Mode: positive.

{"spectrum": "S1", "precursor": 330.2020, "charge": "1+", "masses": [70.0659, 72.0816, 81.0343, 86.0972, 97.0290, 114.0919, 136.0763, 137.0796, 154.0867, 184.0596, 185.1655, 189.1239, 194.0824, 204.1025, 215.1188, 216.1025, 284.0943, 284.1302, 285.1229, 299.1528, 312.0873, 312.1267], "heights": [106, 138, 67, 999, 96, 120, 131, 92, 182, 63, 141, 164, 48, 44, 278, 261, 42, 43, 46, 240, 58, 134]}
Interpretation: The ion is C15H28N3O5+. This ion alone may not settle the call. Estimated probability 0.92. Elutes at 483 s.
Peaks:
70.0659 C4H8N+
72.0816 C4H10N+
81.0343 C5H5O+
86.0972 C5H12N+
97.0290 C5H5O2+
114.0919 C6H12NO+
136.0763 C8H10NO+ (loss of C7H18N2O4)
154.0867 C8H12NO2+ (loss of C7H16N2O3)
185.1655 C10H21N2O+ (loss of C5H7NO4)
189.1239 C8H17N2O3+ (loss of C7H11NO2)
204.1025 C12H14NO2+ (loss of C3H14N2O3)
215.1188 C13H15N2O+ (loss of C2H13NO4)
216.1025 C13H14NO2+ (loss of C2H14N2O3)

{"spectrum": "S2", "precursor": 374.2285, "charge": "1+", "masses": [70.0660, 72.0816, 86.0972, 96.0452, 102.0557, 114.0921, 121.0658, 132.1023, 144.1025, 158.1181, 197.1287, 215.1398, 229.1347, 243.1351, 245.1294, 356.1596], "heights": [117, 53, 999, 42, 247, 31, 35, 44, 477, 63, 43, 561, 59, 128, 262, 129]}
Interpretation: Ion C17H32N3O6+, likely [M+H]+ of C17H31N3O6; structure open. Estimated probability 1.00. Elutes at 484 s.
Peaks:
70.0660 C4H8N+
72.0816 C4H10N+
86.0972 C5H12N+
96.0452 C5H6NO+
102.0557 C4H8NO2+
132.1023 C6H14NO2+
144.1025 C7H14NO2+
158.1181 C8H16NO2+
197.1287 C10H17N2O2+ (loss of C7H15NO4)
215.1398 C10H19N2O3+ (loss of C7H13NO3)
229.1347 C14H17N2O+ (loss of C3H15NO5)
243.1351 C11H19N2O4+ (loss of C6H13NO2)
245.1294 C14H17N2O2+ (loss of C3H15NO4)

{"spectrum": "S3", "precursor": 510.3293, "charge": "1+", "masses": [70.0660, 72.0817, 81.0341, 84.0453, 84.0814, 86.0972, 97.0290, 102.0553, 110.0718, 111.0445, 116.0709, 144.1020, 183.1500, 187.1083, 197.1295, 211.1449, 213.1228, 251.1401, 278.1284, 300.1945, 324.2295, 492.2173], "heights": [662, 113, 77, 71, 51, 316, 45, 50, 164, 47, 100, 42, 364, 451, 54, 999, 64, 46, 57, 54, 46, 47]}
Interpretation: Ion C25H44N5O6+, likely [M+H]+ of C25H43N5O6; structure open. Estimated probability 0.94. Elutes at 484 s.
Peaks:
70.0660 C4H8N+
72.0817 C4H10N+
81.0341 C5H5O+
84.0453 C4H6NO+
84.0814 C5H10N+
86.0972 C5H12N+
97.0290 C5H5O2+
102.0553 C4H8NO2+
110.0718 C5H8N3+
111.0445 C6H7O2+
116.0709 C5H10NO2+
144.1020 C7H14NO2+
183.1500 C10H19N2O+
187.1083 C8H15N2O3+
197.1295 C10H17N2O2+
211.1449 C11H19N2O2+
251.1401 C13H19N2O3+
324.2295 C17H30N3O3+ (loss of C8H14N2O3)

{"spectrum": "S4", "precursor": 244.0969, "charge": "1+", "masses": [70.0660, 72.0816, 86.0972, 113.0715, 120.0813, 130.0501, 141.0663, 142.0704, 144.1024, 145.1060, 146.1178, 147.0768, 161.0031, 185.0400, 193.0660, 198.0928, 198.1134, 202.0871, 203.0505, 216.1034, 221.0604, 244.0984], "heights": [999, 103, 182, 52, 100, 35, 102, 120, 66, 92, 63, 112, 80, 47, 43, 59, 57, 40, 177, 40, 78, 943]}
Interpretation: The ion is C14H14NO3+. This ion alone may not settle the call. Estimated probability 0.98. Elutes at 484 s.
Peaks:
70.0660 C4H8N+ (loss of C10H6O3)
120.0813 C8H10N+ (loss of C6H4O3)
198.0928 C13H12NO+ (loss of CH2O2)
202.0871 C12H12NO2+ (loss of C2H2O)
244.0984 C14H14NO3+ precursor

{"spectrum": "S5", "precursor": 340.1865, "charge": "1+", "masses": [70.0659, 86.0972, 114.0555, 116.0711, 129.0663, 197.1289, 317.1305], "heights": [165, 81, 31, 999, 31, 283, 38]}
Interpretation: The ion is C16H26N3O5+. Estimated probability 1.00. Elutes at 485 s.
Peaks:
70.0659 C4H8N+
86.0972 C5H12N+
116.0711 C5H10NO2+
197.1289 C10H17N2O2+ (loss of C6H9NO3)

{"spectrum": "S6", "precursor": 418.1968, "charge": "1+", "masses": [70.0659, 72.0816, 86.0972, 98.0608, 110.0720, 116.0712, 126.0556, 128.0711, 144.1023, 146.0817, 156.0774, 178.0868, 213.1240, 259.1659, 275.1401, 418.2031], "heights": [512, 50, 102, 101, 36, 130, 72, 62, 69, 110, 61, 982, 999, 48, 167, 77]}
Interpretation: Ion C21H28N3O6+, likely [M+H]+ of C21H27N3O6; structure open. Estimated probability 1.00. Elutes at 485 s.
Peaks:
70.0659 C4H8N+
72.0816 C4H10N+
86.0972 C5H12N+
98.0608 C5H8NO+
116.0712 C5H10NO2+
126.0556 C6H8NO2+
128.0711 C6H10NO2+
144.1023 C7H14NO2+
146.0817 C6H12NO3+
156.0774 C6H10N3O2+
178.0868 C10H12NO2+
213.1240 C10H17N2O3+
259.1659 C12H23N2O4+ (loss of C9H5NO2)
275.1401 C15H19N2O3+ (loss of C6H9NO3)
418.2031 C21H28N3O6+ precursor

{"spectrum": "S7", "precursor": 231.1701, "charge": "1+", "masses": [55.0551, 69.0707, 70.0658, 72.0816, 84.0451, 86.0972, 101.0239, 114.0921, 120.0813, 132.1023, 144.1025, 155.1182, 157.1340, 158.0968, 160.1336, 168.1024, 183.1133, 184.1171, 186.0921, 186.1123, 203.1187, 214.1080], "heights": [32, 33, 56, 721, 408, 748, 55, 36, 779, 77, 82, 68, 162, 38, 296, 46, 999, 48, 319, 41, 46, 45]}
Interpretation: Ion C11H23N2O3+, likely [M+H]+ of C11H22N2O3; structure open. Class: Carboxylic acids and derivatives. Estimated probability 0.99. Elutes at 487 s.
Peaks:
70.0658 C4H8N+ (loss of C7H15NO3)
72.0816 C4H10N+ (loss of C7H13NO3)
84.0451 C4H6NO+ (loss of C7H17NO2)
86.0972 C5H12N+ (loss of C6H11NO3)
101.0239 C4H5O3+ (loss of C7H18N2)
120.0813 C8H10N+ (loss of C3H13NO3)
132.1023 C6H14NO2+ (loss of C5H9NO)
144.1025 C7H14NO2+ (loss of C4H9NO)
155.1182 C8H15N2O+ (loss of C3H8O2)
157.1340 C8H17N2O+ (loss of C3H6O2)
160.1336 C8H18NO2+ (loss of C3H5NO)
168.1024 C9H14NO2+ (loss of C2H9NO)
183.1133 C9H15N2O2+ (loss of C2H8O)

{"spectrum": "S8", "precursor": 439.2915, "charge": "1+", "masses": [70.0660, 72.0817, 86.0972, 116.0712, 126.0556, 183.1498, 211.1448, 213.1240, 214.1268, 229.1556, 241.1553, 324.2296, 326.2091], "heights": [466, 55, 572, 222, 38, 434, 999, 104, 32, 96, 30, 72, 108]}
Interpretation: Ion C22H39N4O5+, likely [M+H]+ of C22H38N4O5; structure open. Estimated probability 0.95. Elutes at 488 s.
Peaks:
70.0660 C4H8N+
72.0817 C4H10N+
86.0972 C5H12N+
116.0712 C5H10NO2+
183.1498 C10H19N2O+
211.1448 C11H19N2O2+
213.1240 C10H17N2O3+
229.1556 C11H21N2O3+
324.2296 C17H30N3O3+ (loss of C5H9NO2)
326.2091 C16H28N3O4+ (loss of C6H11NO)
Chance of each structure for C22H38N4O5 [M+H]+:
7% CC(C)CC(N)C(=O)N1CCCC1C(=O)NC(CC(C)C)C(=O)N1CCCC1C(=O)O (in silico)
4% CCC(C)C(N)C(=O)N1CCCC1C(=O)NC(CC(C)C)C(=O)N1CCCC1C(=O)O (in silico)
3% CCC(C)C(NC(=O)C1CCCN1C(=O)C(N)CC(C)C)C(=O)N1CCCC1C(=O)O (in silico)
86% something else

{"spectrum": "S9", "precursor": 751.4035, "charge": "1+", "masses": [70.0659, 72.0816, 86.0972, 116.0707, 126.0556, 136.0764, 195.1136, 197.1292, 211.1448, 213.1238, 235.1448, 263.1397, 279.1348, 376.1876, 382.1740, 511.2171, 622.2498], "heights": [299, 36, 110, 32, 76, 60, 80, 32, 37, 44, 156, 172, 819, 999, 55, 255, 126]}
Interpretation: Ion C39H55N6O9+, likely [M+H]+ of C39H54N6O9; structure open. Estimated probability 0.92. Elutes at 489 s.
Peaks:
70.0659 C4H8N+
86.0972 C5H12N+
126.0556 C6H8NO2+
136.0764 C8H10NO+
195.1136 C10H15N2O2+
213.1238 C10H17N2O3+
235.1448 C13H19N2O2+
263.1397 C14H19N2O3+
279.1348 C14H19N2O4+
376.1876 C19H26N3O5+
382.1740 C16H24N5O6+
511.2171 C21H31N6O9+
Chance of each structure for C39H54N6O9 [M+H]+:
7% CCC(C)C(NC(=O)C(NC(=O)C(N)Cc1ccc(O)cc1)C(C)C)C(=O)N1CCCC1C(=O)N1CCCC1C(=O)NC(Cc1ccc(O)cc1)C(=O)O (in silico)
6% CC(C)CC(NC(=O)C(NC(=O)C(N)Cc1ccc(O)cc1)C(C)C)C(=O)N1CCCC1C(=O)N1CCCC1C(=O)NC(Cc1ccc(O)cc1)C(=O)O (in silico)
87% something else

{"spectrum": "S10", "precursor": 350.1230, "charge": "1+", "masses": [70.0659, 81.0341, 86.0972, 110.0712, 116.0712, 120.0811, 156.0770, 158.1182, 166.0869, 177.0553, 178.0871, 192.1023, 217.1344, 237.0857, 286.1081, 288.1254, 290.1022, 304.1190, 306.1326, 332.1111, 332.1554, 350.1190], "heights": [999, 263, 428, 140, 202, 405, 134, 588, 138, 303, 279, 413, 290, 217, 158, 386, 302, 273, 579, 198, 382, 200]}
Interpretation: The ion is C17H20NO7+. Estimated probability 0.99. Elutes at 490 s.
Peaks:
70.0659 C4H8N+
81.0341 C5H5O+
86.0972 C5H12N+
116.0712 C5H10NO2+
120.0811 C8H10N+
166.0869 C9H12NO2+ (loss of C8H8O5)
177.0553 C10H9O3+ (loss of C7H11NO4)
178.0871 C10H12NO2+ (loss of C7H8O5)
192.1023 C11H14NO2+ (loss of C6H6O5)
286.1081 C16H16NO4+ (loss of CH2O2 + H2O)
288.1254 C16H18NO4+ (loss of CH2O3)
304.1190 C16H18NO5+ (loss of CH2O2)

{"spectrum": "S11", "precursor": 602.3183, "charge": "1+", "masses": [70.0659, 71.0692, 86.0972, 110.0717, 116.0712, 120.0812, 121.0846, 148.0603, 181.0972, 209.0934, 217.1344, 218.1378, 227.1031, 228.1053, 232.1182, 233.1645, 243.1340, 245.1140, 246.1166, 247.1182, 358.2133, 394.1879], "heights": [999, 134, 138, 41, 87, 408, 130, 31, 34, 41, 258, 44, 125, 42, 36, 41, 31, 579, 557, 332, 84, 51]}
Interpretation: Ion C30H44N5O8+, likely [M+H]+ of C30H43N5O8; structure open. Estimated probability 1.00. Elutes at 490 s.
Peaks:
70.0659 C4H8N+
86.0972 C5H12N+
110.0717 C5H8N3+
116.0712 C5H10NO2+
120.0812 C8H10N+
209.0934 C10H13N2O3+
217.1344 C13H17N2O+
227.1031 C10H15N2O4+
245.1140 C10H17N2O5+
246.1166 C17H14N2+•
247.1182 C11H19O6+
358.2133 C20H28N3O3+

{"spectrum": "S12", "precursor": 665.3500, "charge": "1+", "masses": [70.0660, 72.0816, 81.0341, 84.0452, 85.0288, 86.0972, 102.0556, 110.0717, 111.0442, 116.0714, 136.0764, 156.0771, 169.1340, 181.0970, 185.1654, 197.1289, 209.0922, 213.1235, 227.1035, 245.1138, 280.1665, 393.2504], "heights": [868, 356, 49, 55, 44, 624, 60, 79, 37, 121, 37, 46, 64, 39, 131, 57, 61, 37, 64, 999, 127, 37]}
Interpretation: Ion C31H49N6O10+, likely [M+H]+ of C31H48N6O10; structure open. Estimated probability 0.97. Elutes at 490 s.
Peaks:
70.0660 C4H8N+
72.0816 C4H10N+
81.0341 C5H5O+
84.0452 C4H6NO+
85.0288 C4H5O2+
86.0972 C5H12N+
102.0556 C4H8NO2+
110.0717 C5H8N3+
116.0714 C5H10NO2+
156.0771 C6H10N3O2+
169.1340 C9H17N2O+
185.1654 C10H21N2O+
197.1289 C10H17N2O2+
209.0922 C10H13N2O3+
227.1035 C10H15N2O4+
245.1138 C10H17N2O5+
280.1665 C14H22N3O3+

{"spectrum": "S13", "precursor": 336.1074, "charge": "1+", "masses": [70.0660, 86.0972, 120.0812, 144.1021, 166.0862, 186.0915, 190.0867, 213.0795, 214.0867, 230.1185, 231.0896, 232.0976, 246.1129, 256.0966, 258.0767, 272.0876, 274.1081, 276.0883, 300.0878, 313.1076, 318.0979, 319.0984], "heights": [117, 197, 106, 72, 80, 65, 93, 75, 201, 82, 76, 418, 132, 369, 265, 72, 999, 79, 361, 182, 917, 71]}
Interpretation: Ion C16H18NO7+, likely [M+H]+ of C16H17NO7; structure open. Estimated probability 0.86. Elutes at 491 s.
Peaks:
70.0660 C4H8N+
86.0972 C5H12N+
120.0812 C8H10N+
166.0862 C9H12NO2+ (loss of C7H6O5)
186.0915 C12H12NO+ (loss of C4H6O6)
190.0867 C11H12NO2+ (loss of C5H6O5)
214.0867 C13H12NO2+ (loss of C3H6O5)
230.1185 C14H16NO2+ (loss of C2H2O5)
232.0976 C13H14NO3+ (loss of C3H4O4)
246.1129 C14H16NO3+ (loss of C2H2O4)
258.0767 C14H12NO4+ (loss of C2H6O3)
274.1081 C15H16NO4+ (loss of CH2O3)
276.0883 C14H14NO5+ (loss of C2H4O2)
300.0878 C16H14NO5+ (loss of 2 H2O)
318.0979 C16H16NO6+ (loss of H2O)

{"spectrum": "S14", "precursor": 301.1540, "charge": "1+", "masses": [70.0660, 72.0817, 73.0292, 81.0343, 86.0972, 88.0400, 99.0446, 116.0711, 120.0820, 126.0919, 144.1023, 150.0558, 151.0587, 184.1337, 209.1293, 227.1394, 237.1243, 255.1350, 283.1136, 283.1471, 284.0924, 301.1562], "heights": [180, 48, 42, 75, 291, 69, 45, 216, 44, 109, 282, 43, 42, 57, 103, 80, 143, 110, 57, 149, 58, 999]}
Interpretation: Ion formula probably C17H21N2O3+. Estimated probability 0.85. Elutes at 491 s.
Peaks:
70.0660 C4H8N+
72.0817 C4H10N+
73.0292 C3H5O2+
81.0343 C5H5O+
86.0972 C5H12N+
88.0400 C3H6NO2+
99.0446 C5H7O2+
116.0711 C5H10NO2+ (loss of C12H11NO)
120.0820 C8H10N+ (loss of C9H11NO3)
126.0919 C7H12NO+ (loss of C10H9NO2)
144.1023 C7H14NO2+ (loss of C10H7NO)
150.0558 C8H8NO2+ (loss of C9H13NO)
209.1293 C11H17N2O2+ (loss of C6H4O)
237.1243 C12H17N2O3+ (loss of C5H4)
301.1562 C17H21N2O3+ precursor

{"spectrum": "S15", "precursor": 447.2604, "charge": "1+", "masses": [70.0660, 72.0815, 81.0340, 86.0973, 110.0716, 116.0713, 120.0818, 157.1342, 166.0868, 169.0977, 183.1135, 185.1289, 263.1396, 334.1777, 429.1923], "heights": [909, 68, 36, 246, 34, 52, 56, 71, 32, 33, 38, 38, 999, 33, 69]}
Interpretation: Ion C23H35N4O5+, likely [M+H]+ of C23H34N4O5; structure open. Estimated probability 0.97. Elutes at 492 s.
Peaks:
70.0660 C4H8N+
72.0815 C4H10N+
86.0973 C5H12N+
116.0713 C5H10NO2+
120.0818 C8H10N+
157.1342 C8H17N2O+
263.1396 C14H19N2O3+ (loss of C9H16N2O2)

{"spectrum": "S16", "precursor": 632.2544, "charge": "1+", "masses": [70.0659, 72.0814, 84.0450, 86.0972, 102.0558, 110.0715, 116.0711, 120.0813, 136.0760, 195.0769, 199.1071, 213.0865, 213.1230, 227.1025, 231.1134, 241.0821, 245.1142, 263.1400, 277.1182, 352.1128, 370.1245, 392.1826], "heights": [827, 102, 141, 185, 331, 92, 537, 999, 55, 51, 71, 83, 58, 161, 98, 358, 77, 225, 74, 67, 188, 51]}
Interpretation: Ion C29H38N5O11+, likely [M+H]+ of C29H37N5O11; structure open. Estimated probability 0.92. Elutes at 492 s.
Peaks:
70.0659 C4H8N+
72.0814 C4H10N+
84.0450 C4H6NO+
86.0972 C5H12N+
102.0558 C4H8NO2+
110.0715 C5H8N3+
116.0711 C5H10NO2+
120.0813 C8H10N+
136.0760 C8H10NO+
195.0769 C9H11N2O3+
227.1025 C8H13N5O3+•
231.1134 C13H15N2O2+
241.0821 C10H13N2O5+
245.1142 C10H17N2O5+
263.1400 C14H19N2O3+
392.1826 C19H26N3O6+

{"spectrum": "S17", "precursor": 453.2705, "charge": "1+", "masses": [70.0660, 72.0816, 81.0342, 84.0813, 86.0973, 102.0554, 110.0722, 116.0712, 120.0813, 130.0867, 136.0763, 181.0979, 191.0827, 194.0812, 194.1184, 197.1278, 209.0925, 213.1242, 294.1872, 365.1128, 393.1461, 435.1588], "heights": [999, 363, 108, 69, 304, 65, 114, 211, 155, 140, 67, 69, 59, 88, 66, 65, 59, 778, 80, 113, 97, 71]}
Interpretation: Ion C22H37N4O6+, likely [M+H]+ of C22H36N4O6; structure open. Estimated probability 0.93. Elutes at 492 s.
Peaks:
70.0660 C4H8N+
72.0816 C4H10N+
81.0342 C5H5O+
84.0813 C5H10N+
86.0973 C5H12N+
102.0554 C4H8NO2+
110.0722 C5H8N3+
116.0712 C5H10NO2+
120.0813 C8H10N+
130.0867 C6H12NO2+
136.0763 C8H10NO+
181.0979 C9H13N2O2+
191.0827 C10H11N2O2+
194.0812 C10H12NO3+
194.1184 C11H16NO2+
209.0925 C10H13N2O3+
213.1242 C10H17N2O3+
294.1872 C20H24NO+ (loss of C2H13N3O5)

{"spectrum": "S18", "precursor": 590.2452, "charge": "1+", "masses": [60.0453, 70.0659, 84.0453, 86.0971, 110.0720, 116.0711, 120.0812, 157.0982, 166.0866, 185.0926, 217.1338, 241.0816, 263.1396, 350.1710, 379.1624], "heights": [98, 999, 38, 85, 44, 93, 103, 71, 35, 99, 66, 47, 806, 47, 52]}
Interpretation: Ion C27H36N5O10+, likely [M+H]+ of C27H35N5O10; structure open. Estimated probability 0.91. Elutes at 493 s.
Peaks:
60.0453 C2H6NO+
70.0659 C4H8N+
86.0971 C5H12N+
110.0720 C5H8N3+
116.0711 C5H10NO2+
120.0812 C8H10N+
157.0982 C7H13N2O2+
185.0926 C8H13N2O3+
217.1338 C13H17N2O+
263.1396 C14H19N2O3+
Chance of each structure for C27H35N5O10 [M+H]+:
10% O=C(O)CCC(NC(=O)C1CCC(=O)N1)C(=O)NC(CO)C(=O)N1CCCC1C(=O)NC(Cc1ccccc1)C(=O)O (in silico)
90% something else

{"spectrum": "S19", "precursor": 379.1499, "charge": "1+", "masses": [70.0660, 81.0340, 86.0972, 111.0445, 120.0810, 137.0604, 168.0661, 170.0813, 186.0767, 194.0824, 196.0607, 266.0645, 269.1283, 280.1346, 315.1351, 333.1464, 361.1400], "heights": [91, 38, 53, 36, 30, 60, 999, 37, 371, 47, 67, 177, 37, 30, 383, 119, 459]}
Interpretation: Ion C18H23N2O7+, likely [M+H]+ of C18H22N2O7; structure open. Estimated probability 0.96. Elutes at 494 s.
Peaks:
70.0660 C4H8N+
86.0972 C5H12N+
137.0604 C8H9O2+
168.0661 C8H10NO3+
186.0767 C8H12NO4+ (loss of C10H11NO3)
194.0824 C10H12NO3+ (loss of C8H11NO4)
196.0607 C9H10NO4+ (loss of C9H13NO3)
315.1351 C17H19N2O4+ (loss of CH2O2 + H2O)
333.1464 C17H21N2O5+ (loss of CH2O2)
361.1400 C18H21N2O6+ (loss of H2O)

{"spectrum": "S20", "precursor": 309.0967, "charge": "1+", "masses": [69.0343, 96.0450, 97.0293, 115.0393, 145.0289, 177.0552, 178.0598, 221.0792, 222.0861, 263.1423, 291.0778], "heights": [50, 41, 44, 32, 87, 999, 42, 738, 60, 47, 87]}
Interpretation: The ion is C15H17O7+. Estimated probability 0.95. Elutes at 494 s.
Peaks:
69.0343 C4H5O+
97.0293 C5H5O2+
145.0289 C9H5O2+ (loss of C6H12O5)
177.0552 C10H9O3+ (loss of C5H8O4)

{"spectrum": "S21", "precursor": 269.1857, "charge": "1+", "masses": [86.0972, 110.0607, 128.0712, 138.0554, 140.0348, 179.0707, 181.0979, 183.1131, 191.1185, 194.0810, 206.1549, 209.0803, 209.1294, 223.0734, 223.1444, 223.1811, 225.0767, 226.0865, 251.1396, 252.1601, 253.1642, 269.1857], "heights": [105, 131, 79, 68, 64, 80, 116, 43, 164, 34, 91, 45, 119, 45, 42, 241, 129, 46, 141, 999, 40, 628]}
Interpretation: The ion is C14H25N2O3+. Estimated probability 0.98. Elutes at 494 s.
Peaks:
86.0972 C5H12N+ (loss of C9H13NO3)
110.0607 C6H8NO+ (loss of C8H17NO2)
128.0712 C6H10NO2+ (loss of C8H15NO)
138.0554 C7H8NO2+ (loss of C7H17NO)
140.0348 C6H6NO3+ (loss of C8H19N)
181.0979 C9H13N2O2+ (loss of C5H12O)
183.1131 C9H15N2O2+ (loss of C5H10O)
191.1185 C11H15N2O+ (loss of C3H10O2)
206.1549 C13H20NO+ (loss of CH5NO2)
209.1294 C11H17N2O2+ (loss of C3H8O)
223.1444 C12H19N2O2+ (loss of C2H6O)
223.1811 C13H23N2O+ (loss of CH2O2)
252.1601 C14H22NO3+ (loss of NH3)
269.1857 C14H25N2O3+ precursor

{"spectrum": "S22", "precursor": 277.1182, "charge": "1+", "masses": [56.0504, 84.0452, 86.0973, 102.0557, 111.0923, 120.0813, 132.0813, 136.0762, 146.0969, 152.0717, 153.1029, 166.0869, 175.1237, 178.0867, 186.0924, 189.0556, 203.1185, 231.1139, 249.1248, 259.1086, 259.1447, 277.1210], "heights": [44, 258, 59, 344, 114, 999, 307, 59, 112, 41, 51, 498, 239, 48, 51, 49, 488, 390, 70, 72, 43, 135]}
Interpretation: Ion C14H17N2O4+, likely [M+H]+ of C14H16N2O4; structure open. Class: Carboxylic acids and derivatives. Estimated probability 0.96. Elutes at 495 s.
Peaks:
56.0504 C3H6N+
84.0452 C4H6NO+ (loss of C10H11NO3)
86.0973 C5H12N+ (loss of C9H5NO4)
102.0557 C4H8NO2+ (loss of C10H9NO2)
111.0923 C6H11N2+ (loss of C8H6O4)
120.0813 C8H10N+ (loss of C6H7NO4)
132.0813 C9H10N+ (loss of C5H7NO4)
136.0762 C8H10NO+ (loss of C6H7NO3)
146.0969 C10H12N+ (loss of C4H5NO4)
152.0717 C8H10NO2+ (loss of C6H7NO2)
153.1029 C8H13N2O+ (loss of C6H4O3)
166.0869 C9H12NO2+ (loss of C5H5NO2)
175.1237 C11H15N2+ (loss of C3H2O4)
178.0867 C10H12NO2+ (loss of C4H5NO2)
186.0924 C12H12NO+ (loss of C2H5NO3)
189.0556 C11H9O3+ (loss of C3H8N2O)
203.1185 C12H15N2O+ (loss of C2H2O3)
231.1139 C13H15N2O2+ (loss of CH2O2)
249.1248 C13H17N2O3+ (loss of CO)
259.1086 C14H15N2O3+ (loss of H2O)
277.1210 C14H17N2O4+ precursor

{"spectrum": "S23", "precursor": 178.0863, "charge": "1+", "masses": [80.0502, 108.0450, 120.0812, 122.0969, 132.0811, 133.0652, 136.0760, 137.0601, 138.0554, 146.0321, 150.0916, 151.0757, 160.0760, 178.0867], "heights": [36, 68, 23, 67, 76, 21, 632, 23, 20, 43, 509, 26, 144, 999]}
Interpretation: The ion is C10H12NO2+. Estimated probability 0.99. Elutes at 496 s.
Peaks:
80.0502 C5H6N+ (loss of C5H6O2)
108.0450 C6H6NO+ (loss of C4H6O)
122.0969 C8H12N+ (loss of C2O2)
132.0811 C9H10N+ (loss of CH2O2)
136.0760 C8H10NO+ (loss of C2H2O)
150.0916 C9H12NO+ (loss of CO)
151.0757 C9H11O2+ (loss of HCN)
160.0760 C10H10NO+ (loss of H2O)
178.0867 C10H12NO2+ precursor

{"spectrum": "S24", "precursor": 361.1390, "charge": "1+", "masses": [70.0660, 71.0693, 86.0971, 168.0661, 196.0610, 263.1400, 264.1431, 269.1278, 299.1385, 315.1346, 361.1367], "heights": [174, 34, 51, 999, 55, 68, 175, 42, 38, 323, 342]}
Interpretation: The ion is C18H21N2O6+. Class: Carboxylic acids and derivatives. Estimated probability 0.94. Elutes at 496 s.
Peaks:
70.0660 C4H8N+
86.0971 C5H12N+
168.0661 C8H10NO3+ (loss of C10H11NO3)
196.0610 C9H10NO4+ (loss of C9H11NO2)
263.1400 C14H19N2O3+ (loss of C4H2O3)
315.1346 C17H19N2O4+ (loss of CH2O2)
361.1367 C18H21N2O6+ precursor

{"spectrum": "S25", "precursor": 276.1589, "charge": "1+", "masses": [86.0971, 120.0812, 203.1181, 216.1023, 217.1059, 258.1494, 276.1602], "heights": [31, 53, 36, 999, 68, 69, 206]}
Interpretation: Ion C16H22NO3+, likely [M+H]+ of C16H21NO3; structure open. Estimated probability 0.74. Elutes at 497 s.
Peaks:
120.0812 C8H10N+ (loss of C8H12O3)
216.1023 C13H14NO2+ (loss of C3H8O)
258.1494 C16H20NO2+ (loss of H2O)
276.1602 C16H22NO3+ precursor

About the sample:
Source given for the study: cereal vinegar sediment (food)
Instrument: Q Exactive HF-X
Study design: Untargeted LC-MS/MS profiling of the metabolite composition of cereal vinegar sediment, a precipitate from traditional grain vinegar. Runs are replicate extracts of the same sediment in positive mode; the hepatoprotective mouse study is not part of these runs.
Method: positive mode, HSS T3, Q Exactive HF-X
Material: cereal vinegar sediment
Extract: 80% methanol
Title: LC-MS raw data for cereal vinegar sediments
